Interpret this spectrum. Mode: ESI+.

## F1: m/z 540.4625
above 70% of base peak: 339.288 [C21H39O3+]
30-70%: 311.258 [C19H35O3+]; 505.424 [C32H57O4+ (H2O + NH3 lost)]; 540.464 [C32H62NO5+ (precursor)]
10-30%: 241.180 [C14H25O3+]
below 10%: 269.214; 338.204; 522.507; 523.397; 523.432
Result: diacylglycerol; DG 29:2; C32H58O5; [M+NH4]+. Sum composition; the individual chains are not resolved. Observed at 6.2 min.

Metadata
Organism: Aedes albopictus
Method: QTOF positive mode
Treatment: short day photoperiod (8h light:16h dark), diapause
Time: 11 days post-oviposition
Material: eggs
Data set: Metabolomics Workbench ST000722 - GNPS - Metabolomics of Diapause in Aedes albopictus
MassIVE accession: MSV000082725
